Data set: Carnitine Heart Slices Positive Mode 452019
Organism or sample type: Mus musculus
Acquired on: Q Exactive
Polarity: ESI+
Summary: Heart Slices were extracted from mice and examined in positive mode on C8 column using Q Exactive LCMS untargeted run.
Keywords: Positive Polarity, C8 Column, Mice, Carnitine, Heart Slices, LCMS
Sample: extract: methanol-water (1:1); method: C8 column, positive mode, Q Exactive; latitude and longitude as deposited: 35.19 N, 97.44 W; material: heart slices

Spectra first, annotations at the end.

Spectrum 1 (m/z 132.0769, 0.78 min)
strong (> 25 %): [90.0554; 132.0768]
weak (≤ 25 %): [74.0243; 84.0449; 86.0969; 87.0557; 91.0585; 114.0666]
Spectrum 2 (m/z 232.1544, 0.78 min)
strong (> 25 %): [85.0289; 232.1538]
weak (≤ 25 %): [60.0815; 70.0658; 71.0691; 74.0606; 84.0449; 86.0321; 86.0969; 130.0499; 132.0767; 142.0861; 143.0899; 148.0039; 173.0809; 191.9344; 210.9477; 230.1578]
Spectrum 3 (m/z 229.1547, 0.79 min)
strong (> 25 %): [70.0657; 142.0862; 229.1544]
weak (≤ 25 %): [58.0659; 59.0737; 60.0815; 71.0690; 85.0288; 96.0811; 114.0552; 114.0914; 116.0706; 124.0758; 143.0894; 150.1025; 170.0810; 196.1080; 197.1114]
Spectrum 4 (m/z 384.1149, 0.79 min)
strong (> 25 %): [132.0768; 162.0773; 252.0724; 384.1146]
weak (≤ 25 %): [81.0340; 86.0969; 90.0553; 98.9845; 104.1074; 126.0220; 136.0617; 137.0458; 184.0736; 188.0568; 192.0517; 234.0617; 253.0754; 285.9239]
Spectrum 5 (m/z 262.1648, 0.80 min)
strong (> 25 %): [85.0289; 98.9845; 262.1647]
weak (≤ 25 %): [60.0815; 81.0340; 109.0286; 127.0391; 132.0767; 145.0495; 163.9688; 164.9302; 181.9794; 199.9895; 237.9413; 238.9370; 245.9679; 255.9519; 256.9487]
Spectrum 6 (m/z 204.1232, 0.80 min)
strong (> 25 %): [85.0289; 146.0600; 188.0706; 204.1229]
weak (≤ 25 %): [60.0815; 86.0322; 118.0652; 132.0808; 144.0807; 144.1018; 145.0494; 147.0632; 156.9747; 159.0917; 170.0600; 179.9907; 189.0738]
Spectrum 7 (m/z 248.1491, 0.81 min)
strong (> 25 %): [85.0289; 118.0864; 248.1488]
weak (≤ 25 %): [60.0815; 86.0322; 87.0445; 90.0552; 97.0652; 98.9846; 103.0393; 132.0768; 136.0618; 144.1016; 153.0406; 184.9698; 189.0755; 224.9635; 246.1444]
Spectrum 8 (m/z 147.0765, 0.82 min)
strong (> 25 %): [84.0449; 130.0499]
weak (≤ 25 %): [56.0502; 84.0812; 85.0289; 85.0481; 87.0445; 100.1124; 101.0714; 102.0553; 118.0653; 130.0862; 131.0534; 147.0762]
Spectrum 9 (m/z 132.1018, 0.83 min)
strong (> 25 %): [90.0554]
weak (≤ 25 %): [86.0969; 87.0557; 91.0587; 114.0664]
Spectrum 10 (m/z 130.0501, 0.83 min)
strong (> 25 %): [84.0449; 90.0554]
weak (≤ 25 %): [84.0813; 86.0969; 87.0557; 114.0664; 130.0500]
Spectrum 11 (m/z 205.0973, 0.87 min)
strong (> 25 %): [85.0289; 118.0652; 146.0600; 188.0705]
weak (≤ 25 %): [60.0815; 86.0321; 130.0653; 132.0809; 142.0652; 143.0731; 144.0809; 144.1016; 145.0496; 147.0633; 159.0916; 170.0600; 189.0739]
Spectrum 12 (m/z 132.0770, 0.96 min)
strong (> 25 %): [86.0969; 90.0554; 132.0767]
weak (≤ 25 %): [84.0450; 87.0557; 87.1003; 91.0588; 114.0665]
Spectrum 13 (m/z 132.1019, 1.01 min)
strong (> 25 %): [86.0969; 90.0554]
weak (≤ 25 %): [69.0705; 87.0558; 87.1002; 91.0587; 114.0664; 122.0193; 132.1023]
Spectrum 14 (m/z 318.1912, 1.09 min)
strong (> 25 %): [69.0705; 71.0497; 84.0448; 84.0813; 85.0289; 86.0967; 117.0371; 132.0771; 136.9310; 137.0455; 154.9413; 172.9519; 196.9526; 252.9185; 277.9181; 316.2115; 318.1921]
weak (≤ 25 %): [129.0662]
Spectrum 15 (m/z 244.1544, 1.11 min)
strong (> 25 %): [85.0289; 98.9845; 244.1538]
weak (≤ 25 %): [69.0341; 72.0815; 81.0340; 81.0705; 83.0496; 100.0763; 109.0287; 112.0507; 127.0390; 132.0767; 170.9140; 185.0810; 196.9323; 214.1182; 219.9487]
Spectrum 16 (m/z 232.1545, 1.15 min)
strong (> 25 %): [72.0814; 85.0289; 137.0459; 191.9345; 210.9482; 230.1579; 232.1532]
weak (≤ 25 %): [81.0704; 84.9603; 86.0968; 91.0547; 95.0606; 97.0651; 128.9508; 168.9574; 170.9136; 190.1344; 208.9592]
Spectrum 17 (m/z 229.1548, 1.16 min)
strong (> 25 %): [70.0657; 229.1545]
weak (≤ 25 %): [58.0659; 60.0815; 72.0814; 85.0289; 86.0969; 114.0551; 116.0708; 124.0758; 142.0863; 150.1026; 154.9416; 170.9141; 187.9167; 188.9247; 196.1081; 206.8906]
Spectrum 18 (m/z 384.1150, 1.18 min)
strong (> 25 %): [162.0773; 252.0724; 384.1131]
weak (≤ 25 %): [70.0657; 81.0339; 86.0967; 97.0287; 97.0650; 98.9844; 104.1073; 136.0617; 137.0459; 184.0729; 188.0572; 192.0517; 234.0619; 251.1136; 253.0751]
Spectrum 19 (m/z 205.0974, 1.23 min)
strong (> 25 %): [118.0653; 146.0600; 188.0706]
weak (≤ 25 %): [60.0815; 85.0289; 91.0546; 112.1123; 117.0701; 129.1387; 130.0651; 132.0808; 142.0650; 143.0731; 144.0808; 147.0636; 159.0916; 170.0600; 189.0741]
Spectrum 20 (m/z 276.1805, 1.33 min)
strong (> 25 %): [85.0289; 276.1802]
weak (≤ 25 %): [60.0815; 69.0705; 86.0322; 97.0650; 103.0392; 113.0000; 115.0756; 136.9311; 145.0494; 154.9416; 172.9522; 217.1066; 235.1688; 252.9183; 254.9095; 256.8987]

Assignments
1 (132.0769): Ion formula C4H10N3O2+; adduct and structure open. Class: Carboxylic acids and derivatives. Possibly formed in the source.
Assigned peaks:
- 87.0557: C3H7N2O+ loss of CH3NO
- 90.0554: C3H8NO2+ loss of CH2N2
- 132.0768: C4H10N3O2+ precursor
2 (232.1544): [M+H]+ of CAR 4:0, C11H21NO4 (rule-based lipid annotation).
Assigned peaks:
- 60.0815: C3H10N+ loss of C8H12O4
- 70.0658: C4H8N+ loss of C7H14O4
- 74.0606: C3H8NO+ loss of C8H14O3
- 84.0449: C4H6NO+ loss of C7H16O3
- 85.0289: C4H5O2+ loss of C7H17NO2
- 86.0969: C5H12N+ loss of C6H10O4
- 130.0499: C5H8NO3+ loss of C6H14O
- 173.0809: C8H13O4+ loss of C3H9N
- 232.1538: C11H22NO4+ precursor
3 (229.1547): Ion formula C11H21N2O3+; adduct and structure open. (p = 0.99).
Assigned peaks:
- 58.0659: C3H8N+ loss of C8H13NO3
- 60.0815: C3H10N+ loss of C8H11NO3
- 70.0657: C4H8N+ loss of C7H13NO3
- 85.0288: C4H5O2+ loss of C7H16N2O
- 114.0552: C5H8NO2+ loss of C6H13NO
- 114.0914: C6H12NO+ loss of C5H9NO2
- 124.0758: C7H10NO+ loss of C4H11NO2
- 142.0862: C7H12NO2+ loss of C4H9NO
- 170.0810: C8H12NO3+ loss of C3H9N
- 229.1544: C11H21N2O3+ precursor
Chance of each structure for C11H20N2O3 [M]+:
- Tmap, CC(C(=O)N1CCCC1C(=O)[O-])[N+](C)(C)C 0.30
- something else 0.70
4 (384.1149): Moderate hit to S-N6-succinyladenosine, O=C(O)CC(Nc1ncnc2c1ncn2C1OC(CO)C(O)C1O)C(=O)O; C14H17N5O8 as [M+H]+. The formula is firmer than the structure.
5 (262.1648): Fragments are those of a acylcarnitine. Mass fits CAR 5:0;O, C12H23NO5, as [M+H]+.
Assigned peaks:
- 60.0815: C3H10N+
- 81.0340: C5H5O+ loss of C7H19NO4
- 85.0289: C4H5O2+ loss of C8H19NO3
- 109.0286: C6H5O2+ loss of C6H19NO3
- 127.0391: C6H7O3+ loss of C6H17NO2
- 145.0495: C6H9O4+ loss of C6H15NO
- 262.1647: C12H24NO5+ precursor
6 (204.1232): Ion formula C9H18NO4+; adduct and structure open. (p = 0.99).
Assigned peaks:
- 60.0815: C3H10N+ loss of C6H8O4
- 85.0289: C4H5O2+ loss of C5H13NO2
- 118.0652: C8H8N+ loss of CH10O4
- 145.0494: C6H9O4+ loss of C3H9N
- 204.1229: C9H18NO4+ precursor
7 (248.1491): CAR 4:0;O, C11H21NO5, [M+H]+; acylcarnitine by its class-specific fragments.
Assigned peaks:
- 60.0815: C3H10N+ loss of C8H12O5
- 85.0289: C4H5O2+ loss of C7H17NO3
- 103.0393: C4H7O3+ loss of C7H15NO2
- 118.0864: C5H12NO2+ loss of C6H10O3
- 189.0755: C8H13O5+ loss of C3H9N
8 (147.0765): [M+H]+ of Glutamine (C5H10N2O3); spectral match. OC(=N)CCC(N)C(=O)O.
Assigned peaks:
- 56.0502: C3H6N+ loss of C2H5NO3
- 84.0449: C4H6NO+ loss of CH5NO2
- 85.0289: C4H5O2+ loss of CH6N2O
- 101.0714: C4H9N2O+ loss of CH2O2
- 102.0553: C4H8NO2+ loss of CH3NO
- 130.0499: C5H8NO3+ loss of NH3
- 147.0762: C5H11N2O3+ precursor
9 (132.1018): C6H14NO2+; most likely C6H13NO2 as [M+H]+. No structure assigned.
Assigned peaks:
- 86.0969: C5H12N+ loss of CH2O2
- 90.0554: C3H8NO2+ loss of C3H6
Chance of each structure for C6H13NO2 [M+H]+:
- 2-(propan-2-ylamino)propanoic acid, CC(C)NC(C)C(=O)O 0.06
- Leucine, CC(C)CC(N)C(=O)O 0.05
- something else 0.89
10 (130.0501): Ion formula C5H8NO3+; adduct and structure open.
Assigned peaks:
- 84.0449: C4H6NO+ loss of CH2O2
- 130.0500: C5H8NO3+ precursor
Chance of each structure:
- Pyroglutamic acid, O=C1CCC(C(=O)O)N1 as [M+H]+ 0.30
- glutamic acid, NC(CCC(=O)O)C(=O)O as [M+H-H2O]+ 0.04
- something else 0.66
11 (205.0973): Ion formula C11H13N2O2+; adduct and structure open.
Assigned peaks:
- 85.0289: C4H5O2+ loss of C7H8N2
- 118.0652: C8H8N+ loss of C3H5NO2
- 132.0809: C9H10N+ loss of C2H3NO2
- 144.0809: C10H10N+ loss of CH3NO2
- 146.0600: C9H8NO+ loss of C2H5NO
- 159.0916: C10H11N2+ loss of CH2O2
- 170.0600: C11H8NO+ loss of H2O + NH3
- 188.0705: C11H10NO2+ loss of NH3
12 (132.0770): Ion formula C4H10N3O2+; adduct and structure open. Possibly formed in the source. (p = 1.00).
Assigned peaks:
- 90.0554: C3H8NO2+ loss of CH2N2
- 132.0767: C4H10N3O2+ precursor
13 (132.1019): C6H14NO2+; most likely C6H13NO2 as [M+H]+. No structure assigned. (p = 0.98).
Assigned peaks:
- 86.0969: C5H12N+ loss of CH2O2
- 90.0554: C3H8NO2+ loss of C3H6
- 132.1023: C6H14NO2+ precursor
14 (318.1912): [M+H]+ of CAR 8:1;O2, C15H27NO6 (rule-based lipid annotation).
Assigned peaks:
- 69.0705: C5H9+
- 71.0497: C4H7O+
- 84.0448: C4H6NO+
- 84.0813: C5H10N+
- 85.0289: C4H5O2+
- 86.0967: C5H12N+
- 137.0455: C4H9O5+ loss of C11H19NO
- 318.1921: C15H28NO6+ precursor
15 (244.1544): [M+H]+ of CAR 5:1, C12H21NO4 (rule-based lipid annotation).
Assigned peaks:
- 69.0341: C4H5O+ loss of C8H17NO3
- 72.0815: C4H10N+ loss of C8H12O4
- 81.0340: C5H5O+ loss of C7H17NO3
- 81.0705: C6H9+ loss of C6H13NO4
- 83.0496: C5H7O+ loss of C7H15NO3
- 85.0289: C4H5O2+ loss of C8H17NO2
- 100.0763: C5H10NO+ loss of C7H12O3
- 109.0287: C6H5O2+ loss of C6H17NO2
- 127.0390: C6H7O3+ loss of C6H15NO
- 185.0810: C9H13O4+ loss of C3H9N
- 244.1538: C12H22NO4+ precursor
16 (232.1545): acylcarnitine; CAR 4:0; C11H21NO4; [M+H]+.
Assigned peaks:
- 72.0814: C4H10N+ loss of C7H12O4
- 81.0704: C6H9+ loss of C5H13NO4
- 85.0289: C4H5O2+ loss of C7H17NO2
- 86.0968: C5H12N+ loss of C6H10O4
- 91.0547: C7H7+ loss of C4H15NO4
- 97.0651: C6H9O+ loss of C5H13NO3
- 232.1532: C11H22NO4+ precursor
17 (229.1548): Ion formula C11H21N2O3+; adduct and structure open.
Assigned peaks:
- 58.0659: C3H8N+ loss of C8H13NO3
- 60.0815: C3H10N+ loss of C8H11NO3
- 70.0657: C4H8N+ loss of C7H13NO3
- 72.0814: C4H10N+ loss of C7H11NO3
- 85.0289: C4H5O2+ loss of C7H16N2O
- 86.0969: C5H12N+ loss of C6H9NO3
- 114.0551: C5H8NO2+ loss of C6H13NO
- 116.0708: C5H10NO2+ loss of C6H11NO
- 124.0758: C7H10NO+ loss of C4H11NO2
- 142.0863: C7H12NO2+ loss of C4H9NO
- 229.1545: C11H21N2O3+ precursor
Chance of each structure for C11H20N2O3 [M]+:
- Tmap, CC(C(=O)N1CCCC1C(=O)[O-])[N+](C)(C)C 0.30
- something else 0.70
18 (384.1150): Level 3: C14H17N5O8 | [M+H]+ | S-N6-succinyladenosine or isomer | c12ncn(C3OC(CO)C(O)C3O)c1ncnc2NC(CC(=O)O)C(=O)O.
Assigned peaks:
- 97.0287: C5H5O2+
- 188.0572: C8H6N5O+ loss of C6H12O7
- 384.1131: C14H18N5O8+ precursor
19 (205.0974): Tryptophan, C11H12N2O2, [M+H]+, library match (level 2). SMILES C(=O)(O)C(N)Cc1c[nH]c2ccccc12 Alternative with the same formula: O=C(O)CNCc1c[nH]c2ccccc12.
Assigned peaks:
- 91.0546: C7H7+ loss of C4H6N2O2
- 117.0701: C9H9+ loss of C2H4N2O2
- 118.0653: C8H8N+ loss of C3H5NO2
- 130.0651: C9H8N+ loss of C2H5NO2
- 132.0808: C9H10N+ loss of C2H3NO2
- 142.0650: C10H8N+ loss of CH5NO2
- 144.0808: C10H10N+ loss of CH3NO2
- 146.0600: C9H8NO+ loss of C2H5NO
- 159.0916: C10H11N2+ loss of CH2O2
- 170.0600: C11H8NO+ loss of H2O + NH3
- 188.0706: C11H10NO2+ loss of NH3
20 (276.1805): acylcarnitine; CAR 6:0;O; C13H25NO5; [M+H]+. The places of the oxygens and of any double bond are not determined.
Assigned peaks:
- 60.0815: C3H10N+
- 69.0705: C5H9+
- 85.0289: C4H5O2+ loss of C9H21NO3
- 97.0650: C6H9O+ loss of C7H17NO4
- 103.0392: C4H7O3+ loss of C9H19NO2
- 115.0756: C6H11O2+ loss of C7H15NO3
- 145.0494: C6H9O4+ loss of C7H17NO
- 217.1066: C10H17O5+ loss of C3H9N
- 276.1802: C13H26NO5+ precursor
